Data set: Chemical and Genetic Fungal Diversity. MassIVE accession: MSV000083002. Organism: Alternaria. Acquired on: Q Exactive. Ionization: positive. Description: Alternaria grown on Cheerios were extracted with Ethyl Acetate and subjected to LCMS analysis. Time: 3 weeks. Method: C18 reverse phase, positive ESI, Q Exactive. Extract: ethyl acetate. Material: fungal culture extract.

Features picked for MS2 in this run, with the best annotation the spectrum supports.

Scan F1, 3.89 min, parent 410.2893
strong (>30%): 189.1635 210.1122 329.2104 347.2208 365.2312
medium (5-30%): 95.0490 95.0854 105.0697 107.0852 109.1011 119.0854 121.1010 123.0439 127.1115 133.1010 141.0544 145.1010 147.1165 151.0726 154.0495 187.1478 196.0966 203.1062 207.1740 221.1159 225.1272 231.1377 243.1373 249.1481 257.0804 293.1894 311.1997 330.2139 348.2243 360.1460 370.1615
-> Composition C23H40NO5+; not identified further.
Assigned peaks: 95.0490: C6H7O+; 95.0854: C7H11+; 105.0697: C8H9+; 107.0852: C8H11+; 109.1011: C8H13+; 119.0854: C9H11+; 121.1010: C9H13+; 123.0439: C7H7O2+; 127.1115: C8H15O+; 133.1010: C10H13+; 141.0544: C7H9O3+; 145.1010: C11H13+; 147.1165: C11H15+; 154.0495: C7H8NO3+; 187.1478: C14H19+; 189.1635: C14H21+; 196.0966: C10H14NO3+; 203.1062: C13H15O2+; 207.1740: C14H23O+; 210.1122: C11H16NO3+; 221.1159: C13H17O3+; 225.1272: C16H17O+; 249.1481: C15H21O3+; 293.1894: C21H25O+; 311.1997: C21H27O2+; 329.2104: C21H29O3+; 347.2208: C21H31O4+; 365.2312: C21H33O5+

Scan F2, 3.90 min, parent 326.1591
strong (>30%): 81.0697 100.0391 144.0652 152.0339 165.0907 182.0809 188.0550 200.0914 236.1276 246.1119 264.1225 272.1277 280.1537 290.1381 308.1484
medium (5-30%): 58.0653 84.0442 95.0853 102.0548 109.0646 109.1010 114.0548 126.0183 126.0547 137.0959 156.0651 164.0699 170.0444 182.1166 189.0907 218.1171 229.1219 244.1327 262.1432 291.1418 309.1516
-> Ion C16H24NO6+, likely [M+H]+ of C16H23NO6; structure open.
Assigned peaks: 58.0653: C3H8N+; 81.0697: C6H9+; 84.0442: C4H6NO+; 95.0853: C7H11+; 100.0391: C4H6NO2+; 102.0548: C4H8NO2+; 109.0646: C7H9O+; 109.1010: C8H13+; 114.0548: C5H8NO2+; 126.0183: C5H4NO3+; 126.0547: C6H8NO2+; 137.0959: C9H13O+; 144.0652: C6H10NO3+; 152.0339: C7H6NO3+; 156.0651: C7H10NO3+; 164.0699: C9H10NO2+; 165.0907: C10H13O2+; 170.0444: C7H8NO4+; 182.0809: C9H12NO3+; 182.1166: C10H16NO2+; 188.0550: C7H10NO5+; 189.0907: C12H13O2+; 200.0914: C9H14NO4+; 218.1171: C13H16NO2+; 229.1219: C15H17O2+; 236.1276: C13H18NO3+; 244.1327: C15H18NO2+; 246.1119: C14H16NO3+; 262.1432: C15H20NO3+; 264.1225: C14H18NO4+; 272.1277: C16H18NO3+; 280.1537: C15H22NO4+; 290.1381: C16H20NO4+; 308.1484: C16H22NO5+

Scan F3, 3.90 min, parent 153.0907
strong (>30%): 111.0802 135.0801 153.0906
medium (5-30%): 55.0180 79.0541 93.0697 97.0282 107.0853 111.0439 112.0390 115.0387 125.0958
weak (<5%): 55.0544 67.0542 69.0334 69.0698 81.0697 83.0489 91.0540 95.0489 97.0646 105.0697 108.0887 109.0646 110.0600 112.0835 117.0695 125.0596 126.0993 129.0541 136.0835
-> Composition C9H13O2+; not identified further.
Assigned peaks: 55.0180: C3H3O+; 67.0542: C5H7+; 69.0334: C4H5O+; 69.0698: C5H9+; 79.0541: C6H7+; 81.0697: C6H9+; 83.0489: C5H7O+; 91.0540: C7H7+; 93.0697: C7H9+; 97.0282: C5H5O2+; 97.0646: C6H9O+; 107.0853: C8H11+; 109.0646: C7H9O+; 111.0439: C6H7O2+; 111.0802: C7H11O+; 125.0958: C8H13O+; 135.0801: C9H11O+; 153.0906: C9H13O2+ precursor

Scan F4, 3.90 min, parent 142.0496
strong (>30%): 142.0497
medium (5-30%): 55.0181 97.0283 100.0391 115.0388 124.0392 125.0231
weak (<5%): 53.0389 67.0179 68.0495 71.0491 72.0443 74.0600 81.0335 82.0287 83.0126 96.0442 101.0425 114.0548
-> Composition C6H8NO3+; not identified further.
Assigned peaks: 53.0389: C4H5+; 55.0181: C3H3O+; 71.0491: C4H7O+; 72.0443: C3H6NO+; 81.0335: C5H5O+; 82.0287: C4H4NO+; 83.0126: C4H3O2+; 96.0442: C5H6NO+; 97.0283: C5H5O2+; 100.0391: C4H6NO2+; 114.0548: C5H8NO2+; 115.0388: C5H7O3+; 124.0392: C6H6NO2+; 125.0231: C6H5O3+; 142.0497: C6H8NO3+ precursor

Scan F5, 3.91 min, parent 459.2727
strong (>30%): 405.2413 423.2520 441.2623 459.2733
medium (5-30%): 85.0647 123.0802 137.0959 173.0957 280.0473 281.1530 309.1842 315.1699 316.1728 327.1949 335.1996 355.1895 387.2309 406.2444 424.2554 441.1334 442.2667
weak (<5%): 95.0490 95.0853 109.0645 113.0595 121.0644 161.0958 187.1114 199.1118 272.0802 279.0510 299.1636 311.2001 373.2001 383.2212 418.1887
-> Composition C27H39O6+; not identified further.
Assigned peaks: 85.0647: C5H9O+; 113.0595: C6H9O2+; 121.0644: C8H9O+; 123.0802: C8H11O+; 137.0959: C9H13O+; 161.0958: C11H13O+; 173.0957: C12H13O+; 199.1118: C14H15O+; 281.1530: C19H21O2+; 309.1842: C21H25O2+; 327.1949: C21H27O3+; 355.1895: C22H27O4+; 383.2212: C24H31O4+; 387.2309: C27H31O2+; 405.2413: C27H33O3+; 423.2520: C27H35O4+; 441.2623: C27H37O5+; 459.2733: C27H39O6+ precursor
